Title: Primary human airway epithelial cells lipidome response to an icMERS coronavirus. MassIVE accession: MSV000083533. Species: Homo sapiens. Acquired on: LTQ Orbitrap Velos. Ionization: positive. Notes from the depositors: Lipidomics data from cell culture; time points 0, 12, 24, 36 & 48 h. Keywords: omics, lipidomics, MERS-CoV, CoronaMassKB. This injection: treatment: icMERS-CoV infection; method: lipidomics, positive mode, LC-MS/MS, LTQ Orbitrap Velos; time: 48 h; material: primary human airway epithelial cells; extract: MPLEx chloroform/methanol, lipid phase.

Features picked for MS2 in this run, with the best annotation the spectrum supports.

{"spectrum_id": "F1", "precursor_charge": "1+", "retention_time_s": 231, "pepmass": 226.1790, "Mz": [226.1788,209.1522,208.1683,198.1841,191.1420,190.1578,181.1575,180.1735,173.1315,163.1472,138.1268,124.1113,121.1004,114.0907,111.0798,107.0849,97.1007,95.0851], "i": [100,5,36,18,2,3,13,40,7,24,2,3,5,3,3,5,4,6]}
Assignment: The ion is C13H24NO2+.
Peak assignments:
- 226.1788: C13H24NO2+ (precursor)
- 209.1522: C13H21O2+
- 208.1683: C13H22NO+
- 198.1841: C12H24NO+
- 191.1420: C13H19O+
- 190.1578: C13H20N+
- 181.1575: C12H21O+
- 180.1735: C12H22N+
- 173.1315: C13H17+
- 163.1472: C12H19+
- 138.1268: C9H16N+
- 124.1113: C8H14N+
- 121.1004: C9H13+
- 114.0907: C6H12NO+
- 111.0798: C7H11O+
- 107.0849: C8H11+
- 97.1007: C7H13+
- 95.0851: C7H11+

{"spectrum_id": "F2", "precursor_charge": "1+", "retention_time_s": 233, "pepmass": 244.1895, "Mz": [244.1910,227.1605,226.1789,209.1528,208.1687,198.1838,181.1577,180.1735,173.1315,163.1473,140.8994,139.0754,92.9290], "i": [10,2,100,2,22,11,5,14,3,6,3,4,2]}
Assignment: Ion C13H26NO3+, likely [M+H]+ of C13H25NO3; structure open.
Peak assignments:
- 244.1910: C13H26NO3+ (precursor)
- 226.1789: C13H24NO2+
- 208.1687: C13H22NO+
- 198.1838: C12H24NO+
- 181.1577: C12H21O+
- 180.1735: C12H22N+
- 163.1473: C12H19+
Ranked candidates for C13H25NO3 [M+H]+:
- 13-amino-13-oxotridecanoic acid, NC(=O)CCCCCCCCCCCC(=O)O (in silico): 0.08
- N-Undecanoylglycine, CCCCCCCCCCC(=O)NCC(=O)O: 0.05
- NCCCC(=O)CCCCCCCCC(=O)O (in silico): 0.04
- other: 0.83

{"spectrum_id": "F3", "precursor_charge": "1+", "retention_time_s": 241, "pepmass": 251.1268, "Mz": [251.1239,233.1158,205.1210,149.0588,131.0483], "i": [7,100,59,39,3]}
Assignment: Ion C14H19O4+, likely [M+H]+ of C14H18O4; structure open. Class: Organooxygen compounds.
Peak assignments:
- 251.1239: C14H19O4+ (precursor)
- 233.1158: C14H17O3+
- 205.1210: C13H17O2+
- 149.0588: C9H9O2+
Ranked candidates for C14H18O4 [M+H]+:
- 5-(4-ethoxyphenyl)-3-methyl-5-oxopentanoic acid, CCOc1ccc(C(=O)CC(C)CC(=O)O)cc1: 0.22
- 6-(4-ethoxyphenyl)-6-oxohexanoic acid, CCOc1ccc(C(=O)CCCCC(=O)O)cc1: 0.17
- other: 0.61

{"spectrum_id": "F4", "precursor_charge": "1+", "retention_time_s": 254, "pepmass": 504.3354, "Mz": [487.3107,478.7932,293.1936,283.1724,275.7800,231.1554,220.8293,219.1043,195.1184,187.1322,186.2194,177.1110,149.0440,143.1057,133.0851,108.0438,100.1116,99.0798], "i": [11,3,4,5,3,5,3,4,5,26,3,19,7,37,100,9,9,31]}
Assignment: Ion C22H50NO11+, likely [M+NH4]+ of C22H46O11; structure open.
Peak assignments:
- 487.3107: C22H47O11+
- 283.1724: C12H27O7+
- 187.1322: C10H19O3+
- 177.1110: C8H17O4+
- 149.0440: C5H9O5+
- 143.1057: C8H15O2+
- 133.0851: C6H13O3+
- 99.0798: C6H11O+
Ranked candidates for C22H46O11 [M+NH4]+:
- CCC(O)COCCOCCOCCOCCOCCOCCOCCOCCOCCO: 0.06
- CCOCCOCCOCCOCCOCCOCCOCCOCCOCCOCCO: 0.06
- CCCCOC(O)COCCOCCOCCOCCOCCOCCOCCOCCO: 0.03
- other: 0.85

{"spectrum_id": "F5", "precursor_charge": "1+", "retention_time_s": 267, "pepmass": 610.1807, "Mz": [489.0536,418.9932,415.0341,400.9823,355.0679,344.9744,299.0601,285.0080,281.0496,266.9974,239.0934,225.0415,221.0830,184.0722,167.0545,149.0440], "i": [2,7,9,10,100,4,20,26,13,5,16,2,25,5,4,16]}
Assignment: Unknown.

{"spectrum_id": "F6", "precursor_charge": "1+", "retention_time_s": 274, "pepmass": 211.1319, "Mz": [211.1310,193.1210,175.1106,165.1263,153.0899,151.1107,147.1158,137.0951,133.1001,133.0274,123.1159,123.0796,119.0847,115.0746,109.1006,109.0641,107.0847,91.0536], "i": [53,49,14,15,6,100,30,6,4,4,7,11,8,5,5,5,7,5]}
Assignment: Ion C12H19O3+, likely [M+H]+ of C12H18O3; structure open.
Peak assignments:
- 211.1310: C12H19O3+ (precursor)
- 193.1210: C12H17O2+
- 175.1106: C12H15O+
- 165.1263: C11H17O+
- 153.0899: C9H13O2+
- 151.1107: C10H15O+
- 147.1158: C11H15+
- 137.0951: C9H13O+
- 133.1001: C10H13+
- 123.1159: C9H15+
- 123.0796: C8H11O+
- 119.0847: C9H11+
- 115.0746: C6H11O2+
- 109.1006: C8H13+
- 109.0641: C7H9O+
- 107.0847: C8H11+
- 91.0536: C7H7+

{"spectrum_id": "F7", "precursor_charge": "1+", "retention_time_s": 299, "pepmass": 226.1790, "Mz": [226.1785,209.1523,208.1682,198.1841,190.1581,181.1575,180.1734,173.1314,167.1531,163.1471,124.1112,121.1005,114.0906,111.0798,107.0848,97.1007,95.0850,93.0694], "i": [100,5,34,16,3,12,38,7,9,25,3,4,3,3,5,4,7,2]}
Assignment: The ion is C13H24NO2+.
Peak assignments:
- 226.1785: C13H24NO2+ (precursor)
- 209.1523: C13H21O2+
- 208.1682: C13H22NO+
- 198.1841: C12H24NO+
- 190.1581: C13H20N+
- 181.1575: C12H21O+
- 180.1734: C12H22N+
- 173.1314: C13H17+
- 163.1471: C12H19+
- 124.1112: C8H14N+
- 121.1005: C9H13+
- 114.0906: C6H12NO+
- 111.0798: C7H11O+
- 107.0848: C8H11+
- 97.1007: C7H13+
- 95.0850: C7H11+
- 93.0694: C7H9+

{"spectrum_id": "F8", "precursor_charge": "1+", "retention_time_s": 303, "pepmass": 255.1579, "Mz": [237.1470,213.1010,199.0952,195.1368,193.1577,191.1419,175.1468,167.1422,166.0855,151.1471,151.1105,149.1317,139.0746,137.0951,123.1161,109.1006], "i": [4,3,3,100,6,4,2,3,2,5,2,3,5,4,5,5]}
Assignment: The ion is C14H23O4+.
Peak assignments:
- 195.1368: C12H19O2+
- 193.1577: C13H21O+
- 191.1419: C13H19O+
- 151.1471: C11H19+
- 139.0746: C8H11O2+
- 137.0951: C9H13O+
- 123.1161: C9H15+
- 109.1006: C8H13+

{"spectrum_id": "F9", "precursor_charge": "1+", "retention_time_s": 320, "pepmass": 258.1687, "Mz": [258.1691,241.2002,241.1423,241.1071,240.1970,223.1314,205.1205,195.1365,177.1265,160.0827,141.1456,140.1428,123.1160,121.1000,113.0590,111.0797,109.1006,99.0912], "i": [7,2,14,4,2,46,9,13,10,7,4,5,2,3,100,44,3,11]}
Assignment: The ion is C13H24NO4+.
Peak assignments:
- 258.1691: C13H24NO4+ (precursor)
- 241.1423: C13H21O4+
- 223.1314: C13H19O3+
- 205.1205: C13H17O2+
- 195.1365: C12H19O2+
- 177.1265: C12H17O+
- 113.0590: C6H9O2+
- 111.0797: C7H11O+

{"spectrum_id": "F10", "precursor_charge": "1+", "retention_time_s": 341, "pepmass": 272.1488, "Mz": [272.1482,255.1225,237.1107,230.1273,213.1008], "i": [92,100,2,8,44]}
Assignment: Ion C14H18N5O+, likely [M+H]+ of C14H17N5O; structure open.
Peak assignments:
- 272.1482: C14H18N5O+ (precursor)
- 255.1225: C14H15N4O+
- 230.1273: C13H16N3O+
- 213.1008: C13H13N2O+

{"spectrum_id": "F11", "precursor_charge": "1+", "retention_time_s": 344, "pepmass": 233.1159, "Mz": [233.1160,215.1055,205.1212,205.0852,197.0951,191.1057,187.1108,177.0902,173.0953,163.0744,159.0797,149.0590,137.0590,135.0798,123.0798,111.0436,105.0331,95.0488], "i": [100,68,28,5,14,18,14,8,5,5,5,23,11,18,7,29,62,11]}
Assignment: The ion is C14H17O3+.
Peak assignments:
- 233.1160: C14H17O3+ (precursor)
- 215.1055: C14H15O2+
- 205.1212: C13H17O2+
- 205.0852: C12H13O3+
- 197.0951: C14H13O+
- 191.1057: C12H15O2+
- 187.1108: C13H15O+
- 177.0902: C11H13O2+
- 173.0953: C12H13O+
- 163.0744: C10H11O2+
- 159.0797: C11H11O+
- 149.0590: C9H9O2+
- 137.0590: C8H9O2+
- 135.0798: C9H11O+
- 123.0798: C8H11O+
- 111.0436: C6H7O2+
- 105.0331: C7H5O+
- 95.0488: C6H7O+

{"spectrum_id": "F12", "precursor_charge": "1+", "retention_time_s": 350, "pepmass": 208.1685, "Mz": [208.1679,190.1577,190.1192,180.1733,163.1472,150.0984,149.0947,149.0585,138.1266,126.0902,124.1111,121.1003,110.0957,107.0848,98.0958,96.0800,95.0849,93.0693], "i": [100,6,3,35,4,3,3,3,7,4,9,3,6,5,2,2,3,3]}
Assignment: The ion is C13H22NO+.
Peak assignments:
- 208.1679: C13H22NO+ (precursor)
- 190.1577: C13H20N+
- 180.1733: C12H22N+
- 163.1472: C12H19+
- 149.0947: C10H13O+
- 138.1266: C9H16N+
- 126.0902: C7H12NO+
- 124.1111: C8H14N+
- 121.1003: C9H13+
- 110.0957: C7H12N+
- 107.0848: C8H11+
- 98.0958: C6H12N+
- 96.0800: C6H10N+
- 95.0849: C7H11+
- 93.0693: C7H9+

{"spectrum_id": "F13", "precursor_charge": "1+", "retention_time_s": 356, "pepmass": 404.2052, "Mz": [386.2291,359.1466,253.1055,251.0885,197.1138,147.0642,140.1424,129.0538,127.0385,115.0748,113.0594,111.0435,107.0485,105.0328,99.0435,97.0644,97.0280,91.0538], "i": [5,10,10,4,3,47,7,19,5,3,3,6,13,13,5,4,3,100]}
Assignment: The ion is C22H30NO6+.
Peak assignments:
- 359.1466: C20H23O6+
- 253.1055: C13H17O5+
- 251.0885: C13H15O5+
- 147.0642: C6H11O4+
- 129.0538: C6H9O3+
- 127.0385: C6H7O3+
- 111.0435: C6H7O2+
- 107.0485: C7H7O+
- 105.0328: C7H5O+
- 99.0435: C5H7O2+
- 91.0538: C7H7+

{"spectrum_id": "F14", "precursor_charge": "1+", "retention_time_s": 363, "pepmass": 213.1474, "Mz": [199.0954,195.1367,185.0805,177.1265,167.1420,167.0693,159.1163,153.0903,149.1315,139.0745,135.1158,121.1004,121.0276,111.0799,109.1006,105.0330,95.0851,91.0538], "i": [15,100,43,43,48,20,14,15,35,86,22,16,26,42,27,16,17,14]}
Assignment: The ion is C12H21O3+.
Peak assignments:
- 195.1367: C12H19O2+
- 177.1265: C12H17O+
- 167.1420: C11H19O+
- 159.1163: C12H15+
- 153.0903: C9H13O2+
- 149.1315: C11H17+
- 139.0745: C8H11O2+
- 135.1158: C10H15+
- 121.1004: C9H13+
- 111.0799: C7H11O+
- 109.1006: C8H13+
- 105.0330: C7H5O+
- 95.0851: C7H11+
- 91.0538: C7H7+

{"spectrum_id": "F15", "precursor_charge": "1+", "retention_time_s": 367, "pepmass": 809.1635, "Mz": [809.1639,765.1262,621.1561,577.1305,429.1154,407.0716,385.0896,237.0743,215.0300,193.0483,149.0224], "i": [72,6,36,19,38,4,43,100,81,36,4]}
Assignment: Ion C40H34NaO17+, likely [M+Na]+ of C40H34O17; structure open.
Peak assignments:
- 809.1639: C40H34NaO17+ (precursor)
- 385.0896: C20H17O8+
- 237.0743: C12H13O5+
- 215.0300: C10H8NaO4+
- 193.0483: C10H9O4+
- 149.0224: C8H5O3+
Ranked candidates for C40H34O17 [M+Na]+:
- O=C(O)c1ccc(C(=O)OCCOC(=O)c2ccc(C(=O)OCCOC(=O)c3ccc(C(=O)OCCOC(=O)c4ccc(C(=O)OCCO)cc4)cc3)cc2)cc1: 0.41
- O=C(O)c1ccccc1C(=O)OCCOC(=O)c1ccccc1C(=O)OCCOC(=O)c1ccccc1C(=O)OCCOC(=O)c1ccccc1C(=O)OCCO (in silico): 0.05
- other: 0.54

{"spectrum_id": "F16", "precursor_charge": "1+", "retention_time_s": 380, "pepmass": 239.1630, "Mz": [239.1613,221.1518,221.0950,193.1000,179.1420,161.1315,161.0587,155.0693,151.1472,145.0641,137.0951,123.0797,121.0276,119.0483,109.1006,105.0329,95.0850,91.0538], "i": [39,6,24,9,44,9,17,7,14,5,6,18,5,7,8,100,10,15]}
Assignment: The ion is C14H23O3+.
Peak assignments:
- 239.1613: C14H23O3+ (precursor)
- 221.1518: C14H21O2+
- 179.1420: C12H19O+
- 161.1315: C12H17+
- 155.0693: C8H11O3+
- 151.1472: C11H19+
- 137.0951: C9H13O+
- 123.0797: C8H11O+
- 121.0276: C7H5O2+
- 119.0483: C8H7O+
- 109.1006: C8H13+
- 105.0329: C7H5O+
- 95.0850: C7H11+
- 91.0538: C7H7+

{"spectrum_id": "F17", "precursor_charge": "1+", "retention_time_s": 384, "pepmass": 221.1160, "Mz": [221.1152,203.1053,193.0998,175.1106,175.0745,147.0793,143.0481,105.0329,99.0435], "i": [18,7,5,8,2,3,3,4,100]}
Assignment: The ion is C13H17O3+.
Peak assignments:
- 221.1152: C13H17O3+ (precursor)
- 203.1053: C13H15O2+
- 175.1106: C12H15O+
- 105.0329: C7H5O+
- 99.0435: C5H7O2+

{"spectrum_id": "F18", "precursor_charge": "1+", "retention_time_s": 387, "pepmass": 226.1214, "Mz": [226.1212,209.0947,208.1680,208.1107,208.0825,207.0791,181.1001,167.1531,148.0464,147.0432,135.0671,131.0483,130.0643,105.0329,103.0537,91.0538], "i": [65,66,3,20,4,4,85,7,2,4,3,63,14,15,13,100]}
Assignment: Ion C15H16NO+, likely [M+H]+ of C15H15NO; structure open.
Peak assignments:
- 226.1212: C15H16NO+ (precursor)
- 209.0947: C15H13O+
- 208.1107: C15H14N+
- 181.1001: C14H13+
- 131.0483: C9H7O+
- 130.0643: C9H8N+
- 105.0329: C7H5O+
- 103.0537: C8H7+
- 91.0538: C7H7+

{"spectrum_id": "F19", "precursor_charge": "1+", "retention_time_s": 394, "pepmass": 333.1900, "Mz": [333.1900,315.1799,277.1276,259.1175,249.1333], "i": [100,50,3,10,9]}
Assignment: Ion C17H25N4O3+, likely [M+H]+ of C17H24N4O3; structure open.
Peak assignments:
- 333.1900: C17H25N4O3+ (precursor)
- 315.1799: C17H23N4O2+
- 277.1276: C13H17N4O3+
- 259.1175: C13H15N4O2+
- 249.1333: C12H17N4O2+
Ranked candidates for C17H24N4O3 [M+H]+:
- CN(C)c1cc2c(cc1NC(=O)C(C)(C)C)n(C)c(=O)c(=O)n2C: 0.13
- CC(C)c1cnc2c(c1NC(=O)C(C)(C)C)c(=O)n(C)c(=O)n2C: 0.07
- CCCc1cnc2c(c1NC(=O)C(C)(C)C)c(=O)n(C)c(=O)n2C: 0.05
- other: 0.75

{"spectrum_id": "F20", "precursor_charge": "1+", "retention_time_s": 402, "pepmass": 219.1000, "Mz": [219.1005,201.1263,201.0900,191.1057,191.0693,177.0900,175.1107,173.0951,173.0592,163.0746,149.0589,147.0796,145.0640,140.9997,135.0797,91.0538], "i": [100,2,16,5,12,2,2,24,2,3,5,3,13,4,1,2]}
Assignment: The ion is C13H15O3+.
Peak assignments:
- 219.1005: C13H15O3+ (precursor)
- 201.0900: C13H13O2+
- 191.1057: C12H15O2+
- 191.0693: C11H11O3+
- 177.0900: C11H13O2+
- 175.1107: C12H15O+
- 173.0951: C12H13O+
- 173.0592: C11H9O2+
- 163.0746: C10H11O2+
- 149.0589: C9H9O2+
- 147.0796: C10H11O+
- 145.0640: C10H9O+
- 91.0538: C7H7+

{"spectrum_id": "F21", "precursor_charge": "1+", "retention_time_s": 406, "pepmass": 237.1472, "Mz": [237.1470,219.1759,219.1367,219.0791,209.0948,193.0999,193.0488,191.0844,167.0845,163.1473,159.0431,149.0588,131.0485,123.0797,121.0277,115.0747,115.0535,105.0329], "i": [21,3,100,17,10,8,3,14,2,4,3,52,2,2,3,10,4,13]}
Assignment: Ion C14H21O3+, likely [M+H]+ of C14H20O3; structure open.
Peak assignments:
- 237.1470: C14H21O3+ (precursor)
- 219.1367: C14H19O2+
- 149.0588: C9H9O2+
- 115.0747: C6H11O2+
- 105.0329: C7H5O+

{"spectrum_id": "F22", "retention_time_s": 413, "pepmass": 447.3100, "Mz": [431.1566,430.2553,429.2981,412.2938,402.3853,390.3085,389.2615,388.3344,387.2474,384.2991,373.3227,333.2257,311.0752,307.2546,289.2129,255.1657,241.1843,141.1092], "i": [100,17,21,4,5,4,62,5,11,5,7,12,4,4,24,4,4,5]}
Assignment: No confident match or formula.

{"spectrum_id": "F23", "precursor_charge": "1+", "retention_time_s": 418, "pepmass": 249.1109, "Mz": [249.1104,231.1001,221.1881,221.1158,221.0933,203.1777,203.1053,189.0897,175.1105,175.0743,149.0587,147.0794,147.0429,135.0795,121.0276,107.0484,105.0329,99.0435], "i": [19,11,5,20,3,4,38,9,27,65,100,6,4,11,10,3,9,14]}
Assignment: The ion is C14H17O4+.
Peak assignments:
- 249.1104: C14H17O4+ (precursor)
- 231.1001: C14H15O3+
- 221.1158: C13H17O3+
- 203.1053: C13H15O2+
- 189.0897: C12H13O2+
- 175.1105: C12H15O+
- 175.0743: C11H11O2+
- 149.0587: C9H9O2+
- 147.0794: C10H11O+
- 147.0429: C9H7O2+
- 135.0795: C9H11O+
- 121.0276: C7H5O2+
- 105.0329: C7H5O+
- 99.0435: C5H7O2+

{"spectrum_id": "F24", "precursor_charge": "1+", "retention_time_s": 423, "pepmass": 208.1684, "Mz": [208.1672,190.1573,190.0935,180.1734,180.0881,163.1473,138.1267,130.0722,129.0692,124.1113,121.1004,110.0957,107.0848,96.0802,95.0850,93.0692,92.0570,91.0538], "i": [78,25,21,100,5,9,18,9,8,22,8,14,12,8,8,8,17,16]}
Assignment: The ion is C13H22NO+.
Peak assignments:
- 208.1672: C13H22NO+ (precursor)
- 190.1573: C13H20N+
- 180.1734: C12H22N+
- 163.1473: C12H19+
- 138.1267: C9H16N+
- 124.1113: C8H14N+
- 121.1004: C9H13+
- 110.0957: C7H12N+
- 107.0848: C8H11+
- 96.0802: C6H10N+
- 95.0850: C7H11+
- 93.0692: C7H9+
- 91.0538: C7H7+

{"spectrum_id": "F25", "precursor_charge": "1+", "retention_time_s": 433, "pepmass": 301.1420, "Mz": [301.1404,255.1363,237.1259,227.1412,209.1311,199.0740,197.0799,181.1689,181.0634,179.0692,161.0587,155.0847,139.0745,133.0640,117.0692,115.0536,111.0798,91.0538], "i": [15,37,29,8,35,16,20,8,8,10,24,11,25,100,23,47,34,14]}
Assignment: The ion is C18H21O4+.
Peak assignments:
- 301.1404: C18H21O4+ (precursor)
- 255.1363: C17H19O2+
- 237.1259: C17H17O+
- 227.1412: C16H19O+
- 209.1311: C16H17+
- 199.0740: C13H11O2+
- 197.0799: C10H13O4+
- 181.0634: C13H9O+
- 179.0692: C10H11O3+
- 161.0587: C10H9O2+
- 155.0847: C12H11+
- 139.0745: C8H11O2+
- 133.0640: C9H9O+
- 117.0692: C9H9+
- 115.0536: C9H7+
- 111.0798: C7H11O+
- 91.0538: C7H7+

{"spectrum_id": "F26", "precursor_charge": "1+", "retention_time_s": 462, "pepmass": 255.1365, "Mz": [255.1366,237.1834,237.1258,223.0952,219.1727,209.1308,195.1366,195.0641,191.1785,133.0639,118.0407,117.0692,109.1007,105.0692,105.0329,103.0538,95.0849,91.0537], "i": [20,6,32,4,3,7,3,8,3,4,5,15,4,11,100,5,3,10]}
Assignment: The ion is C17H19O2+.
Peak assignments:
- 255.1366: C17H19O2+ (precursor)
- 237.1258: C17H17O+
- 209.1308: C16H17+
- 117.0692: C9H9+
- 109.1007: C8H13+
- 105.0692: C8H9+
- 105.0329: C7H5O+
- 103.0538: C8H7+
- 91.0537: C7H7+

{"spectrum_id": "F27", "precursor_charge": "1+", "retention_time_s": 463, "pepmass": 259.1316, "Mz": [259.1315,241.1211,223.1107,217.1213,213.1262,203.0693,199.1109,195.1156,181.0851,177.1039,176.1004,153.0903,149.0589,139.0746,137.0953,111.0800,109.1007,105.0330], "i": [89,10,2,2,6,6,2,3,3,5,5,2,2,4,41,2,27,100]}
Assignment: The ion is C16H19O3+.
Peak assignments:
- 259.1315: C16H19O3+ (precursor)
- 241.1211: C16H17O2+
- 213.1262: C15H17O+
- 203.0693: C12H11O3+
- 139.0746: C8H11O2+
- 137.0953: C9H13O+
- 109.1007: C8H13+
- 105.0330: C7H5O+

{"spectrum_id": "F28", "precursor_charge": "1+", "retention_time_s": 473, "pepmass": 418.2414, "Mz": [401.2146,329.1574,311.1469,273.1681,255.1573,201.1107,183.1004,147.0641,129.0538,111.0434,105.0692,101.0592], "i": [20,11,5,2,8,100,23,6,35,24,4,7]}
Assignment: Tentative: (AA-BD)2 cylic (C20H32O8, [M+NH4]+), C1CCCC(=O)OCCCCOC(=O)CCCCC(=O)OCCCCOC1=O, or a close isomer.
Peak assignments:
- 401.2146: C20H33O8+
- 255.1573: C14H23O4+
- 201.1107: C10H17O4+
- 183.1004: C10H15O3+
- 147.0641: C6H11O4+
- 129.0538: C6H9O3+
- 111.0434: C6H7O2+
- 101.0592: C5H9O2+

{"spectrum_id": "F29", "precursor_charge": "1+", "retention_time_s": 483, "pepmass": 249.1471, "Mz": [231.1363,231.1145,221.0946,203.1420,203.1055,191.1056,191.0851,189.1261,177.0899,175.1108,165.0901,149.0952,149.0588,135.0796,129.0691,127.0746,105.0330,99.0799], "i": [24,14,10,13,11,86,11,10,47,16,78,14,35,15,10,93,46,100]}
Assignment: The ion is C15H21O3+.
Peak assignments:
- 231.1363: C15H19O2+
- 203.1420: C14H19O+
- 203.1055: C13H15O2+
- 191.1056: C12H15O2+
- 189.1261: C13H17O+
- 177.0899: C11H13O2+
- 175.1108: C12H15O+
- 165.0901: C10H13O2+
- 149.0952: C10H13O+
- 149.0588: C9H9O2+
- 135.0796: C9H11O+
- 129.0691: C10H9+
- 127.0746: C7H11O2+
- 105.0330: C7H5O+
- 99.0799: C6H11O+
